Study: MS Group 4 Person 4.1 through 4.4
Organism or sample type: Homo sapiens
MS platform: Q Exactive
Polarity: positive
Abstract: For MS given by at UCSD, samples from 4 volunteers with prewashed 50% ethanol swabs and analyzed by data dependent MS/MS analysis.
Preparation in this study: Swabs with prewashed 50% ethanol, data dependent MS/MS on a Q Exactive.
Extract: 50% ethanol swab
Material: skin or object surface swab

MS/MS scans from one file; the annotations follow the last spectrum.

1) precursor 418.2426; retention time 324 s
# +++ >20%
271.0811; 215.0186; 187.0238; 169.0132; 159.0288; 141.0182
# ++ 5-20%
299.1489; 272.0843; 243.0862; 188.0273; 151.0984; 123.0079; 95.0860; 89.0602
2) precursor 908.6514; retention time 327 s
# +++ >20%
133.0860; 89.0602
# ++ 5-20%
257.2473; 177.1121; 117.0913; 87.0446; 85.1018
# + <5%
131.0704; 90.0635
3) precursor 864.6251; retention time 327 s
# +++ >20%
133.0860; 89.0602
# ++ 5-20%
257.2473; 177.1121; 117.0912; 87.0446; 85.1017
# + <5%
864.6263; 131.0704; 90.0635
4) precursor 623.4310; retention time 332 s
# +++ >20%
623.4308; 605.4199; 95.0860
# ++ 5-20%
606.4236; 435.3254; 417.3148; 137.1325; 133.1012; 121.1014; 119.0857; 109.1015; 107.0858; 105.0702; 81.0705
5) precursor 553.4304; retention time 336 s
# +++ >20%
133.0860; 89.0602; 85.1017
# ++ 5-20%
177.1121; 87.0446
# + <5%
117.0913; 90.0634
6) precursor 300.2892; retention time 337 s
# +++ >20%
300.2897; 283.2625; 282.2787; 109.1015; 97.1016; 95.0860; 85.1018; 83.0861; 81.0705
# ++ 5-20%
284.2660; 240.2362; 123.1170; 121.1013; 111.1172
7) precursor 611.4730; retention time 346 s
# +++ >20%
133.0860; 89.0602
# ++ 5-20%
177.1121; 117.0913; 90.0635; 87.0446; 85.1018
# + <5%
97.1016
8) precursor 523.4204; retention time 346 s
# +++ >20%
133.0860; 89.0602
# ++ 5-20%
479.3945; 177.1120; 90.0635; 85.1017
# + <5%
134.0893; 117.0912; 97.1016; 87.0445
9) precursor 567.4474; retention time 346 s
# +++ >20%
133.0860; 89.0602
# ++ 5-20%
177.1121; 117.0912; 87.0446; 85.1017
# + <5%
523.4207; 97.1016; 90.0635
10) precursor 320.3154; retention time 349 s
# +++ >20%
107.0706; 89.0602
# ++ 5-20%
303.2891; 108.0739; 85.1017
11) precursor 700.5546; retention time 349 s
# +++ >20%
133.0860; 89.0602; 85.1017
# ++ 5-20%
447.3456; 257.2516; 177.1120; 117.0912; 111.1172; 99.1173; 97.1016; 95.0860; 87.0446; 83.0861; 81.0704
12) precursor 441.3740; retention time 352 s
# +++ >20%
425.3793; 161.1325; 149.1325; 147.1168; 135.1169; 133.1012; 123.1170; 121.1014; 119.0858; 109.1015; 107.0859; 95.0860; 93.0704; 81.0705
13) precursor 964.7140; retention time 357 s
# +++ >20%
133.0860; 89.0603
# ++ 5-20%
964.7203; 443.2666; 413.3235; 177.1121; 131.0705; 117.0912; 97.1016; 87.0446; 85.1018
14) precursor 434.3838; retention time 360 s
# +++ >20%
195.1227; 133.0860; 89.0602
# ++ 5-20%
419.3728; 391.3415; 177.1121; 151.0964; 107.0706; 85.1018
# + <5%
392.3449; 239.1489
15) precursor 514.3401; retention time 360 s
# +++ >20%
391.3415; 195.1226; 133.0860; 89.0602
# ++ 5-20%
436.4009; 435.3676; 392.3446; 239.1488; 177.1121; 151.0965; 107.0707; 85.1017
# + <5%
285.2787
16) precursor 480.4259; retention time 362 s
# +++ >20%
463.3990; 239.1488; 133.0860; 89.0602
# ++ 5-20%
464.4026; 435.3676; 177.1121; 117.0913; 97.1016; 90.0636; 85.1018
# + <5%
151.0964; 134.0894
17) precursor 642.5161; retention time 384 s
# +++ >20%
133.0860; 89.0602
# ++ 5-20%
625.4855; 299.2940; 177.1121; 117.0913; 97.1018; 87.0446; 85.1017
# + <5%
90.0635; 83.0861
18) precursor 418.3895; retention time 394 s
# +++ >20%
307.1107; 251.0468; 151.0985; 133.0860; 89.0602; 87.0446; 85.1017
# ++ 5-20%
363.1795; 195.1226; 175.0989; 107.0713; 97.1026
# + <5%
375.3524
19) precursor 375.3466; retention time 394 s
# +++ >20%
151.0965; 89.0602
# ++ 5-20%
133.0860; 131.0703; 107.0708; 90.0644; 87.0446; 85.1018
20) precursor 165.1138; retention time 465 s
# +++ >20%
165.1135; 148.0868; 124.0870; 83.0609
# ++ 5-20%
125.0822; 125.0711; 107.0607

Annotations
1 (418.2426): Likely formula C20H32O8 ([M+NH4]+, ion C20H36NO8+). Likely class: Carboxylic acids and derivatives.
Peak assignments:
  89.0602 = C4H9O2+
  95.0860 = C7H11+
  141.0182 = C6H5O4+
  159.0288 = C6H7O5+
  169.0132 = C7H5O5+
  187.0238 = C7H7O6+
  215.0186 = C8H7O7+
  243.0862 = C11H15O6+ loss of C9H21NO2
  299.1489 = C15H23O6+ loss of C5H13NO2
2 (908.6514): Likely formula C44H90O17 ([M+NH4]+, ion C44H94NO17+). Likely class: Organooxygen compounds.
Candidates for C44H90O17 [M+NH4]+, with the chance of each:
  CCCCCCCCCCCCOCCOCCOCCOCCOCCOCCOCCOCCOCCOCCOCCOCCOCCOCCOCCOCCO 30%
  other 70%
Peak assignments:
  85.1018 = C6H13+
  87.0446 = C4H7O2+
  89.0602 = C4H9O2+
  117.0913 = C6H13O2+
  131.0704 = C6H11O3+
  133.0860 = C6H13O3+
  177.1121 = C8H17O4+
  257.2473 = C16H33O2+
3 (864.6251): Likely formula C42H86O16 ([M+NH4]+, ion C42H90NO16+). Likely class: Organooxygen compounds.
Candidates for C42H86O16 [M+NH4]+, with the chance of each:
  CCCCCCCCCCCCOCCOCCOCCOCCOCCOCCOCCOCCOCCOCCOCCOCCOCCOCCOCCO 30%
  other 70%
Peak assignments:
  85.1017 = C6H13+
  87.0446 = C4H7O2+
  89.0602 = C4H9O2+
  117.0912 = C6H13O2+
  131.0704 = C6H11O3+
  133.0860 = C6H13O3+
  177.1121 = C8H17O4+
  257.2473 = C16H33O2+
  864.6263 = C42H90NO16+ precursor
4 (623.4310): The ion is C39H59O6+.
Peak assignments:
  81.0705 = C6H9+
  95.0860 = C7H11+
  105.0702 = C8H9+
  107.0858 = C8H11+
  109.1015 = C8H13+
  119.0857 = C9H11+
  121.1014 = C9H13+
  133.1012 = C10H13+
  137.1325 = C10H17+
  417.3148 = C30H41O+
  435.3254 = C30H43O2+ loss of C9H16O4
  605.4199 = C39H57O5+ loss of H2O
  623.4308 = C39H59O6+ precursor
5 (553.4304): The ion is C29H61O9+. Likely class: Organooxygen compounds.
Peak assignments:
  85.1017 = C6H13+
  87.0446 = C4H7O2+
  89.0602 = C4H9O2+
  117.0913 = C6H13O2+
  133.0860 = C6H13O3+
  177.1121 = C8H17O4+
6 (300.2892): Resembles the [M+H]+ spectrum of Heptadecanoyl Ethanolamide (CCCCCCCCCCCCCCCCC(=O)NCCO, m/z 314.3054); the precursor differs by -CH2. (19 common, 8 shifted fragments) So [M+H]+ of C18H37NO2. The formula is firmer than the structure.
Peak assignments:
  81.0705 = C6H9+
  83.0861 = C6H11+
  85.1018 = C6H13+
  95.0860 = C7H11+
  97.1016 = C7H13+
  109.1015 = C8H13+ loss of C10H25NO2
  111.1172 = C8H15+ loss of C10H23NO2
  121.1013 = C9H13+ loss of C9H25NO2
  123.1170 = C9H15+ loss of C9H23NO2
  282.2787 = C18H36NO+ loss of H2O
  300.2897 = C18H38NO2+ precursor
7 (611.4730): The ion is C32H67O10+. Likely class: Organooxygen compounds.
Peak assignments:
  85.1018 = C6H13+
  87.0446 = C4H7O2+
  89.0602 = C4H9O2+
  97.1016 = C7H13+
  117.0913 = C6H13O2+
  133.0860 = C6H13O3+
  177.1121 = C8H17O4+
8 (523.4204): Likely formula C28H58O8 ([M+H]+, ion C28H59O8+). Likely class: Organooxygen compounds.
Candidates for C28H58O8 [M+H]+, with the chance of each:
  CCCCCCCCCCCCCCOCCOCCOCCOCCOCCOCCOCCO 47%
  other 53%
Peak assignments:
  85.1017 = C6H13+
  87.0445 = C4H7O2+
  97.1016 = C7H13+
  117.0912 = C6H13O2+
  479.3945 = C26H55O7+ loss of C2H4O
9 (567.4474): Likely formula C30H62O9 ([M+H]+, ion C30H63O9+). Likely class: Organooxygen compounds.
Candidates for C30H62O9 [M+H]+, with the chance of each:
  CCCCCCCCCCCCCCOCCOCCOCCOCCOCCOCCOCCOCCO 49%
  other 51%
Peak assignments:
  85.1017 = C6H13+
  87.0446 = C4H7O2+
  89.0602 = C4H9O2+
  97.1016 = C7H13+
  117.0912 = C6H13O2+
  133.0860 = C6H13O3+
  177.1121 = C8H17O4+
  523.4207 = C28H59O8+ loss of C2H4O
10 (320.3154): Likely formula C18H38O3 ([M+NH4]+, ion C18H42NO3+).
Candidates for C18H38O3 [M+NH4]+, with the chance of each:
  2-(2-tetradecoxyethoxy)ethanol, CCCCCCCCCCCCCCOCCOCCO 25%
  CC(C)CCCCCCCCCCCOCCOCCO (in silico) 4%
  other 71%
Peak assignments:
  85.1017 = C6H13+
  107.0706 = C4H11O3+
  303.2891 = C18H39O3+ loss of NH3
11 (700.5546): Likely formula C36H74O11 ([M+NH4]+, ion C36H78NO11+). Likely class: Organooxygen compounds.
Candidates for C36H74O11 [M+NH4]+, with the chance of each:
  CCCCCCCCCCCCCCCCOCCOCCOCCOCCOCCOCCOCCOCCOCCOCCO 50%
  other 50%
Peak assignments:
  81.0704 = C6H9+
  83.0861 = C6H11+
  85.1017 = C6H13+
  87.0446 = C4H7O2+
  89.0602 = C4H9O2+
  95.0860 = C7H11+
  97.1016 = C7H13+
  99.1173 = C7H15+
  111.1172 = C8H15+
  117.0912 = C6H13O2+
  133.0860 = C6H13O3+
  177.1120 = C8H17O4+
12 (441.3740): Likely formula C30H48O2 ([M+H]+, ion C30H49O2+). Likely class: Prenol lipids.
Candidates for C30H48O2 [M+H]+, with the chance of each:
  allobetulone, CC1(C)CCC23CCC4(C)C(CCC5C6(C)CCC(=O)C(C)(C)C6CCC54C)C2C1OC3 8%
  Canophyllal, CC1C(=O)CCC2C1(C)CCC1C2(C)CCC2(C)C3CC(C)(C)CCC3(C=O)CCC12C 6%
  other 86%
Peak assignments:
  81.0705 = C6H9+
  93.0704 = C7H9+
  95.0860 = C7H11+
  107.0859 = C8H11+
  109.1015 = C8H13+
  119.0858 = C9H11+
  121.1014 = C9H13+
  123.1170 = C9H15+
  133.1012 = C10H13+
  135.1169 = C10H15+
  147.1168 = C11H15+
  149.1325 = C11H17+
  161.1325 = C12H17+
13 (964.7140): Likely formula C48H98O17 ([M+NH4]+, ion C48H102NO17+).
Candidates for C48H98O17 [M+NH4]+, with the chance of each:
  CCCCCCCCCCCCCCCCOCCOCCOCCOCCOCCOCCOCCOCCOCCOCCOCCOCCOCCOCCOCCOCCO 30%
  other 70%
Peak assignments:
  85.1018 = C6H13+
  87.0446 = C4H7O2+
  89.0603 = C4H9O2+
  97.1016 = C7H13+
  117.0912 = C6H13O2+
  131.0705 = C6H11O3+
  133.0860 = C6H13O3+
  177.1121 = C8H17O4+
  964.7203 = C48H102NO17+ precursor
14 (434.3838): The ion is C24H52NO5+. Likely class: Organooxygen compounds.
Peak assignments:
  85.1018 = C6H13+
  107.0706 = C4H11O3+
  151.0964 = C6H15O4+
  195.1227 = C8H19O5+
  391.3415 = C22H47O5+ loss of C2H5N
15 (514.3401): The ion is C24H52NO8S+. Another ion of the same compound would help confirm this.
Peak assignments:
  85.1017 = C6H13+
  89.0602 = C4H9O2+
  107.0707 = C4H11O3+
  133.0860 = C6H13O3+
  151.0965 = C6H15O4+
  177.1121 = C8H17O4+
  195.1226 = C8H19O5+
  239.1488 = C10H23O6+
  285.2787 = C18H37O2+
  391.3415 = C22H47O5+ loss of C2H5NO3S
  435.3676 = C24H51O6+ loss of HNO2S
16 (480.4259): Likely formula C26H54O6 ([M+NH4]+, ion C26H58NO6+). Likely class: Organooxygen compounds.
Candidates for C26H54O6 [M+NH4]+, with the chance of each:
  2-[2-[2-[2-(2-hexadecoxyethoxy)ethoxy]ethoxy]ethoxy]ethanol, CCCCCCCCCCCCCCCCOCCOCCOCCOCCOCCO 30%
  other 70%
Peak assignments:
  85.1018 = C6H13+
  97.1016 = C7H13+
  117.0913 = C6H13O2+
  151.0964 = C6H15O4+
  239.1488 = C10H23O6+
  435.3676 = C24H51O6+ loss of C2H7N
  463.3990 = C26H55O6+ loss of NH3
17 (642.5161): The ion is C33H72NO10+. Likely class: Organooxygen compounds.
Peak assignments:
  83.0861 = C6H11+
  85.1017 = C6H13+
  87.0446 = C4H7O2+
  89.0602 = C4H9O2+
  97.1018 = C7H13+
  117.0913 = C6H13O2+
  133.0860 = C6H13O3+
  177.1121 = C8H17O4+
  299.2940 = C19H39O2+
18 (418.3895): The ion is C24H52NO4+. Another ion of the same compound would help confirm this.
Peak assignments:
  85.1017 = C6H13+
  87.0446 = C4H7O2+
  107.0713 = C4H11O3+
19 (375.3466): The ion is C22H47O4+. Likely class: Organooxygen compounds.
Peak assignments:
  85.1018 = C6H13+
  87.0446 = C4H7O2+
  107.0708 = C4H11O3+
  131.0703 = C6H11O3+
  151.0965 = C6H15O4+
20 (165.1138): The ion is C8H13N4+.
Peak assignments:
  83.0609 = C4H7N2+ loss of C4H6N2
  107.0607 = C6H7N2+ loss of C2H6N2
  124.0870 = C6H10N3+ loss of C2H3N
  125.0822 = C5H9N4+ loss of C3H4
  148.0868 = C8H10N3+ loss of NH3
  165.1135 = C8H13N4+ precursor
